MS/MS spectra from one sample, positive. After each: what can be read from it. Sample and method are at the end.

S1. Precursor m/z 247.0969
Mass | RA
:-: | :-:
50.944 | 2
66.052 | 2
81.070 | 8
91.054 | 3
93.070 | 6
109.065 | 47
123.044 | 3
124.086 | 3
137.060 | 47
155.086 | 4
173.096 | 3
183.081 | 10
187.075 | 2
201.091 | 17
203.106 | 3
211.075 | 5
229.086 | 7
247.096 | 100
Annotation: Likely formula C14H14O4 ([M+H]+, ion C14H15O4+). Confidence 0.82. tR 6.4 min.
Assigned peaks: 81.070 C6H9+ (C8H6O4 lost) | 91.054 C7H7+ (C7H8O4 lost) | 93.070 C7H9+ (C7H6O4 lost) | 109.065 C7H9O+ (C7H6O3 lost) | 123.044 C7H7O2+ (C7H8O2 lost) | 137.060 C8H9O2+ (C6H6O2 lost) | 155.086 C12H11+ (C2H4O4 lost) | 173.096 C12H13O+ (C2H2O3 lost) | 183.081 C13H11O+ (CH2O2 + H2O lost) | 187.075 C12H11O2+ (C2H4O2 lost) | 201.091 C13H13O2+ (CH2O2 lost) | 203.106 C13H15O2+ (CO2 lost) | 211.075 C14H11O2+ (2 H2O lost) | 229.086 C14H13O3+ (H2O lost) | 247.096 C14H15O4+ (precursor)

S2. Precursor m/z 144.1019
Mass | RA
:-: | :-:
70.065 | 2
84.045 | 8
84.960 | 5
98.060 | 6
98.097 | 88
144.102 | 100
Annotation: Composition C7H14NO2+; not identified further. Confidence 1.00. tR 0.7 min.
Assigned peaks: 84.045 C4H6NO+ (C3H8O lost) | 98.060 C5H8NO+ (C2H6O lost) | 98.097 C6H12N+ (CH2O2 lost) | 144.102 C7H14NO2+ (precursor)

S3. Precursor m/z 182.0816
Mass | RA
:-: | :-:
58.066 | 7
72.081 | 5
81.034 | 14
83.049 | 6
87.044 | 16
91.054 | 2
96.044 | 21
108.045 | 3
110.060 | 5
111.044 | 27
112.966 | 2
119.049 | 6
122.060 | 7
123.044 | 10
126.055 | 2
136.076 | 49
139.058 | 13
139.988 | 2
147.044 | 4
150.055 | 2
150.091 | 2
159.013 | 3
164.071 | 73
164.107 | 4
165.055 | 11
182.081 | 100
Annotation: Likely formula C9H11NO3 ([M+H]+, ion C9H12NO3+). Confidence 0.84. tR 0.7 min.
Ranked candidates for C9H11NO3 [M+H]+: Tyrosine, NC(Cc1ccc(O)cc1)C(=O)O: 28% | 1,2,3,4-tetrahydroisoquinoline-4,5,8-triol, Oc1ccc(O)c2c1CNCC2O: 3% | not listed: 69%
Assigned peaks: 58.066 C3H8N+ (C6H4O3 lost) | 81.034 C5H5O+ (C4H7NO2 lost) | 83.049 C5H7O+ (C4H5NO2 lost) | 87.044 C4H7O2+ (C5H5NO lost) | 96.044 C5H6NO+ (C4H6O2 lost) | 110.060 C6H8NO+ (C3H4O2 lost) | 111.044 C6H7O2+ (C3H5NO lost) | 119.049 C8H7O+ (CH5NO2 lost) | 122.060 C7H8NO+ (C2H4O2 lost) | 123.044 C7H7O2+ (C2H5NO lost) | 136.076 C8H10NO+ (CH2O2 lost) | 147.044 C9H7O2+ (H2O + NH3 lost) | 164.071 C9H10NO2+ (H2O lost) | 165.055 C9H9O3+ (NH3 lost) | 182.081 C9H12NO3+ (precursor)

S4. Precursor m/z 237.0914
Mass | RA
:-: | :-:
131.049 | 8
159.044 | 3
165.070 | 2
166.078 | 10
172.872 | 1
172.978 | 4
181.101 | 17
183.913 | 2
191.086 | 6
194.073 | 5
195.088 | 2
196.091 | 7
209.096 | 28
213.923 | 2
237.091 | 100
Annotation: Composition C16H13O2+; not identified further. Confidence 1.00. tR 9.7 min.
Assigned peaks: 131.049 C9H7O+ (C7H6O lost) | 159.044 C10H7O2+ (C6H6 lost) | 165.070 C13H9+ (C3H4O2 lost) | 166.078 C13H10+• | 181.101 C14H13+ (C2O2 lost) | 191.086 C15H11+ (CH2O2 lost) | 194.073 C14H10O+• | 209.096 C15H13O+ (CO lost) | 237.091 C16H13O2+ (precursor)

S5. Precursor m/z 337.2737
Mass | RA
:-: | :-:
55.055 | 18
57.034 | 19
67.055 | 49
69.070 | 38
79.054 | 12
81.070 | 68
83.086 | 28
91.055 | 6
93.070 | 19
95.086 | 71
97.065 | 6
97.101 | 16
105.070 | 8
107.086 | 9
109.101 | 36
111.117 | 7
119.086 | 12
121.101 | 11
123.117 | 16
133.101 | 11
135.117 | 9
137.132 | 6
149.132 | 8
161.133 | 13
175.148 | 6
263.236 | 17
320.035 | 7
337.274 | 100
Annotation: Composition C21H37O3+; not identified further. Confidence 1.00. tR 11.6 min.
Assigned peaks: 55.055 C4H7+ | 57.034 C3H5O+ | 67.055 C5H7+ | 69.070 C5H9+ | 79.054 C6H7+ | 81.070 C6H9+ | 83.086 C6H11+ | 91.055 C7H7+ | 93.070 C7H9+ | 95.086 C7H11+ | 97.065 C6H9O+ | 97.101 C7H13+ | 105.070 C8H9+ | 107.086 C8H11+ | 109.101 C8H13+ | 111.117 C8H15+ | 119.086 C9H11+ | 121.101 C9H13+ | 123.117 C9H15+ | 133.101 C10H13+ | 135.117 C10H15+ | 137.132 C10H17+ | 149.132 C11H17+ (C10H20O3 lost) | 161.133 C12H17+ (C9H20O3 lost) | 175.148 C13H19+ (C8H18O3 lost) | 263.236 C18H31O+ (C3H6O2 lost) | 337.274 C21H37O3+ (precursor)

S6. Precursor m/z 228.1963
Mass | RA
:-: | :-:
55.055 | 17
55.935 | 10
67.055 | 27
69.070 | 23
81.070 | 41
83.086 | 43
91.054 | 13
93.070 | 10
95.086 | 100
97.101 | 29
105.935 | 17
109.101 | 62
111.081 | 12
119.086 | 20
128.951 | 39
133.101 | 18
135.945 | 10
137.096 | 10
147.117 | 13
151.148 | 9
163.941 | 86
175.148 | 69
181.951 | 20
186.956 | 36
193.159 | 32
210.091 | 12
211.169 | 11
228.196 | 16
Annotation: Composition C13H26NO2+; not identified further. Confidence 1.00. tR 8.7 min.
Assigned peaks: 55.055 C4H7+ (C9H19NO2 lost) | 67.055 C5H7+ (C8H19NO2 lost) | 69.070 C5H9+ (C8H17NO2 lost) | 81.070 C6H9+ (C7H17NO2 lost) | 83.086 C6H11+ (C7H15NO2 lost) | 91.054 C7H7+ (C6H19NO2 lost) | 93.070 C7H9+ (C6H17NO2 lost) | 95.086 C7H11+ (C6H15NO2 lost) | 97.101 C7H13+ (C6H13NO2 lost) | 109.101 C8H13+ (C5H13NO2 lost) | 111.081 C7H11O+ (C6H15NO lost) | 119.086 C9H11+ (C4H15NO2 lost) | 133.101 C10H13+ (C3H13NO2 lost) | 147.117 C11H15+ (C2H11NO2 lost) | 151.148 C11H19+ (C2H7NO2 lost) | 175.148 C13H19+ (2 H2O + NH3 lost) | 193.159 C13H21O+ (H2O + NH3 lost) | 211.169 C13H23O2+ (NH3 lost) | 228.196 C13H26NO2+ (precursor)

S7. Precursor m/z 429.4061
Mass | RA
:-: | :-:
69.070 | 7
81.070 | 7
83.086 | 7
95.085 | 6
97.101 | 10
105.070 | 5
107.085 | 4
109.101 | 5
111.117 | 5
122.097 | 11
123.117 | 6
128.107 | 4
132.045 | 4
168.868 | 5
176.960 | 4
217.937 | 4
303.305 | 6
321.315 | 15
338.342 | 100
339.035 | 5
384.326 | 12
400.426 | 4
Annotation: Composition C25H53N2O3+; not identified further. Confidence 0.97. tR 12.1 min.
Assigned peaks: 69.070 C5H9+ | 81.070 C6H9+ | 83.086 C6H11+ | 95.085 C7H11+ | 97.101 C7H13+ | 105.070 C8H9+ | 107.085 C8H11+ | 109.101 C8H13+ | 111.117 C8H15+ | 122.097 C8H12N+ | 123.117 C9H15+ | 128.107 C7H14NO+ | 303.305 C22H39+ (C3H14N2O3 lost) | 321.315 C22H41O+ (C3H12N2O2 lost) | 338.342 C22H44NO+ (C3H9NO2 lost)

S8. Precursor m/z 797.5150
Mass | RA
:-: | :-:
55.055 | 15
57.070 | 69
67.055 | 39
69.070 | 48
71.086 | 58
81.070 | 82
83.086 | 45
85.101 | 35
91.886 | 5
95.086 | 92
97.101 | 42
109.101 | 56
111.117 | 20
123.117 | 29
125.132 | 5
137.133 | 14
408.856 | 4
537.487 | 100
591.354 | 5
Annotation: Lipid PI 31:0 (C40H77O13P, [M+H]+); chains and positions are not fixed. Confidence 0.97. tR 14.0 min.
Assigned peaks: 55.055 C4H7+ | 57.070 C4H9+ | 67.055 C5H7+ | 69.070 C5H9+ | 71.086 C5H11+ | 81.070 C6H9+ | 83.086 C6H11+ | 85.101 C6H13+ | 95.086 C7H11+ | 97.101 C7H13+ | 109.101 C8H13+ | 111.117 C8H15+ | 123.117 C9H15+ | 125.132 C9H17+ | 137.133 C10H17+ | 537.487 C34H65O4+

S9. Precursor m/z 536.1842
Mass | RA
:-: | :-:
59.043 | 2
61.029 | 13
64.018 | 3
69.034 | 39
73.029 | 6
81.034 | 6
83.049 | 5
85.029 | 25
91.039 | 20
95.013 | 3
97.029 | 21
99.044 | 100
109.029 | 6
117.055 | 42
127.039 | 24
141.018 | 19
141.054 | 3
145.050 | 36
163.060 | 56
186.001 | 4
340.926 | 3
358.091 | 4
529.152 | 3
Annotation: Likely formula C18H30O17 ([M+NH4]+, ion C18H34NO17+). Confidence 0.99. tR 0.7 min.
Assigned peaks: 61.029 C2H5O2+ | 69.034 C4H5O+ | 73.029 C3H5O2+ | 81.034 C5H5O+ | 83.049 C5H7O+ | 85.029 C4H5O2+ | 91.039 C3H7O3+ | 97.029 C5H5O2+ | 99.044 C5H7O2+ | 109.029 C6H5O2+ | 117.055 C5H9O3+ | 127.039 C6H7O3+ | 141.018 C6H5O4+ | 145.050 C6H9O4+ | 163.060 C6H11O5+

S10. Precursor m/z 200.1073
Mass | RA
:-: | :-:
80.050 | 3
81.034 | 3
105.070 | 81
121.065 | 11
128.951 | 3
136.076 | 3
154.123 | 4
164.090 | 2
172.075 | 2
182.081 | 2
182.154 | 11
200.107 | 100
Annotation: Composition C13H14NO+; not identified further. Confidence 0.93. tR 0.7 min.
Assigned peaks: 105.070 C8H9+ (C5H5NO lost) | 121.065 C8H9O+ (C5H5N lost) | 200.107 C13H14NO+ (precursor)

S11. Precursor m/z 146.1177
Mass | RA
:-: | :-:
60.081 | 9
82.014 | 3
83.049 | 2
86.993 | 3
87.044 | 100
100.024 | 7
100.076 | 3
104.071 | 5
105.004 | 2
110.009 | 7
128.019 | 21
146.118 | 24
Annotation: Composition C7H16NO2+; not identified further. Confidence 1.00. tR 0.6 min.
Assigned peaks: 60.081 C3H10N+ (C4H6O2 lost) | 87.044 C4H7O2+ (C3H9N lost) | 104.071 C4H10NO2+ (C3H6 lost) | 146.118 C7H16NO2+ (precursor)

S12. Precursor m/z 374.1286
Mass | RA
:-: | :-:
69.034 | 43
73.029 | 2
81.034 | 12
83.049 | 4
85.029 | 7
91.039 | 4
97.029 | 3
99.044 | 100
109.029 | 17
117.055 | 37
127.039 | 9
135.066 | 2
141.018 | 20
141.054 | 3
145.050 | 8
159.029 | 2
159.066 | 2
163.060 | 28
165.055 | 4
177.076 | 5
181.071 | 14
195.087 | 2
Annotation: Composition C12H24NO12+; not identified further. Confidence 0.91. tR 0.7 min.
Assigned peaks: 69.034 C4H5O+ | 81.034 C5H5O+ | 83.049 C5H7O+ | 85.029 C4H5O2+ | 99.044 C5H7O2+ | 109.029 C6H5O2+ | 117.055 C5H9O3+ | 127.039 C6H7O3+ | 141.018 C6H5O4+ | 145.050 C6H9O4+ | 163.060 C6H11O5+ | 177.076 C7H13O5+ (C5H11NO7 lost) | 181.071 C6H13O6+ (C6H11NO6 lost)

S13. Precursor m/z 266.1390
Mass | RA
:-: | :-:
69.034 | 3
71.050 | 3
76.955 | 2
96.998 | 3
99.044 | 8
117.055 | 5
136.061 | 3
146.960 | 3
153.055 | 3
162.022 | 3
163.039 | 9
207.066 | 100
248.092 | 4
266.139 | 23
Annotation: Composition C14H20NO4+; not identified further. Confidence 0.97. tR 0.7 min.
Assigned peaks: 99.044 C5H7O2+ (C9H13NO2 lost) | 117.055 C5H9O3+ (C9H11NO lost) | 163.039 C9H7O3+ (C5H13NO lost) | 207.066 C11H11O4+ (C3H9N lost) | 266.139 C14H20NO4+ (precursor)

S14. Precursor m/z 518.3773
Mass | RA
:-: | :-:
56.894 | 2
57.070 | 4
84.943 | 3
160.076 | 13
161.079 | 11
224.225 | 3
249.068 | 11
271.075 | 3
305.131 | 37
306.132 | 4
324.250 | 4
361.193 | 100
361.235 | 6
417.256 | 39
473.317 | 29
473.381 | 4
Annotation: Unassigned. tR 12.5 min.

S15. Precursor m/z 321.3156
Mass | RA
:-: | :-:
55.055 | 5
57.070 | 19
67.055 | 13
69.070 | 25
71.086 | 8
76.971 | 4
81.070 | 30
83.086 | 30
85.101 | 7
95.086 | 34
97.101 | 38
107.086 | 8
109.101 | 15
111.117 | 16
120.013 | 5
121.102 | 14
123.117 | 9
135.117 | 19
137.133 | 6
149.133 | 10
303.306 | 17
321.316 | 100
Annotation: Composition C22H41O+; not identified further. May be an in-source fragment. Confidence 1.00. tR 12.8 min.
Assigned peaks: 55.055 C4H7+ | 57.070 C4H9+ | 67.055 C5H7+ | 69.070 C5H9+ | 71.086 C5H11+ | 81.070 C6H9+ | 83.086 C6H11+ | 85.101 C6H13+ | 95.086 C7H11+ | 97.101 C7H13+ | 107.086 C8H11+ | 109.101 C8H13+ | 111.117 C8H15+ | 121.102 C9H13+ | 123.117 C9H15+ (C13H26O lost) | 135.117 C10H15+ (C12H26O lost) | 137.133 C10H17+ (C12H24O lost) | 149.133 C11H17+ (C11H24O lost) | 303.306 C22H39+ (H2O lost) | 321.316 C22H41O+ (precursor)

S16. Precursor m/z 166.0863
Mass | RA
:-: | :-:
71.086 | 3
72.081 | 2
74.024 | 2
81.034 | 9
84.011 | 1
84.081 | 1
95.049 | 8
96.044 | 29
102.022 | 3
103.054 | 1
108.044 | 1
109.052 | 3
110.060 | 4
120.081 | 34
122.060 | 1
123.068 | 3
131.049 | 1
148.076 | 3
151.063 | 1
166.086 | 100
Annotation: Likely formula C9H11NO2 ([M+H]+, ion C9H12NO2+). Confidence 0.86. tR 0.7 min.
Ranked candidates for C9H11NO2 [M+H]+: Phenylalanine, NC(Cc1ccccc1)C(=O)O: 48% | not listed: 52%
Assigned peaks: 74.024 C2H4NO2+ (C7H8 lost) | 81.034 C5H5O+ (C4H7NO lost) | 95.049 C6H7O+ (C3H5NO lost) | 96.044 C5H6NO+ (C4H6O lost) | 108.044 C6H6NO+ (C3H6O lost) | 110.060 C6H8NO+ (C3H4O lost) | 120.081 C8H10N+ (CH2O2 lost) | 148.076 C9H10NO+ (H2O lost) | 166.086 C9H12NO2+ (precursor)

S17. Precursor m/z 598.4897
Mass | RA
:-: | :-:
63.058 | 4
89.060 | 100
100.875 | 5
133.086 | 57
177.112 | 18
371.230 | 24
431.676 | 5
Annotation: Likely formula C31H64O9 ([M+NH4]+, ion C31H68NO9+). Confidence 0.92. tR 11.6 min.
Ranked candidates for C31H64O9 [M+NH4]+: CCCCCCCCCCCCCCCOCCOCCOCCOCCOCCOCCOCCOCCO: 26% | CCCCCCCCCCCCCC(C)OCCOCCOCCOCCOCCOCCOCCOCCO (in silico): 5% | CC(C)CCCC(C)CCCC(C)CCOCCOCCOCCOCCOCCOCCOCCOCCO: 4% | not listed: 65%

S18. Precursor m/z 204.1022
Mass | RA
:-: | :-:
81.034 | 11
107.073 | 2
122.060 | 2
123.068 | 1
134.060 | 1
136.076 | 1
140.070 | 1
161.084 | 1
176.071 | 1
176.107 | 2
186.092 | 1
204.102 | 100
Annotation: Likely formula C12H13NO2 ([M+H]+, ion C12H14NO2+). Confidence 0.87. tR 0.6 min.
Assigned peaks: 81.034 C5H5O+ (C7H9NO lost) | 107.073 C7H9N+• | 122.060 C7H8NO+ (C5H6O lost) | 134.060 C8H8NO+ (C4H6O lost) | 136.076 C8H10NO+ (C4H4O lost) | 140.070 C7H10NO2+ (C5H4 lost) | 161.084 C10H11NO+• | 176.071 C10H10NO2+ (C2H4 lost) | 176.107 C11H14NO+ (CO lost) | 186.092 C12H12NO+ (H2O lost) | 204.102 C12H14NO2+ (precursor)

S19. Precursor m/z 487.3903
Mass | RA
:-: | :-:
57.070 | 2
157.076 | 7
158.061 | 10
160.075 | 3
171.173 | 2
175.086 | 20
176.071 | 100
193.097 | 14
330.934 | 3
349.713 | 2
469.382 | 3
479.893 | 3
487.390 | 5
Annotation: Ion formula probably C30H51N2O3+. Confidence 0.60. tR 12.5 min.
Assigned peaks: 157.076 C10H9N2+ | 158.061 C10H8NO+ | 175.086 C10H11N2O+ | 176.071 C10H10NO2+ | 193.097 C10H13N2O2+ | 487.390 C30H51N2O3+ (precursor)

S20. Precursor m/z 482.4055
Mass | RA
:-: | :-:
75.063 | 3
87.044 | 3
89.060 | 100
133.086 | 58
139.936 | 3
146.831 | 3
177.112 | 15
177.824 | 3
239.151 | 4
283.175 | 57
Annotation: Likely formula C25H52O7 ([M+NH4]+, ion C25H56NO7+). Confidence 0.93. tR 11.7 min.
Ranked candidates for C25H52O7 [M+NH4]+: CCCCCCCCCCCCCOCCOCCOCCOCCOCCOCCO: 28% | CCCCCCCCCCCC(C)OCCOCCOCCOCCOCCOCCO (in silico): 6% | not listed: 66%
Assigned peaks: 283.175 C12H27O7+ (C13H29N lost)

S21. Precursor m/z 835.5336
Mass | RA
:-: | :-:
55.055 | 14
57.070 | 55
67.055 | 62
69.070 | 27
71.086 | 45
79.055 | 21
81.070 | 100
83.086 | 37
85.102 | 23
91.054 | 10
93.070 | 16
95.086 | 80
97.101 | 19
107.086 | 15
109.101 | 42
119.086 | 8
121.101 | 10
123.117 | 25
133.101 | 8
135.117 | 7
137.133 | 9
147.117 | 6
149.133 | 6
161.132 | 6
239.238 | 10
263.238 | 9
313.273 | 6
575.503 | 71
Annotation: Lipid PI 34:2 (C43H79O13P, [M+H]+); chains and positions are not fixed. Confidence 0.93. tR 14.0 min.
Assigned peaks: 55.055 C4H7+ | 57.070 C4H9+ | 67.055 C5H7+ | 69.070 C5H9+ | 71.086 C5H11+ | 79.055 C6H7+ | 81.070 C6H9+ | 83.086 C6H11+ | 85.102 C6H13+ | 91.054 C7H7+ | 93.070 C7H9+ | 95.086 C7H11+ | 97.101 C7H13+ | 107.086 C8H11+ | 109.101 C8H13+ | 119.086 C9H11+ | 121.101 C9H13+ | 123.117 C9H15+ | 133.101 C10H13+ | 135.117 C10H15+ | 137.133 C10H17+ | 147.117 C11H15+ | 149.133 C11H17+ | 161.132 C12H17+ | 239.238 C16H31O+ | 263.238 C18H31O+ | 313.273 C19H37O3+ | 575.503 C37H67O4+

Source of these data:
Organism: Paenibacillus peoriae
Mass spectrometer: Q Exactive
Study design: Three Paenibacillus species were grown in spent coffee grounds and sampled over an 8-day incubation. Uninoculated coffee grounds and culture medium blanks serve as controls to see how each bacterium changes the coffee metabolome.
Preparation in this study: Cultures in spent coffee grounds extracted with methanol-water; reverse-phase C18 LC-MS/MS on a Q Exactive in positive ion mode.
Treatment: inoculated with Paenibacillus
Method: C18 positive mode Q Exactive
Extract: methanol-water 1:1
Time: 2 days
Material: spent coffee grounds
Data set: Paenibacillus in spent coffee grounds
Tags: Paenibacillus, Coffee, Food
MassIVE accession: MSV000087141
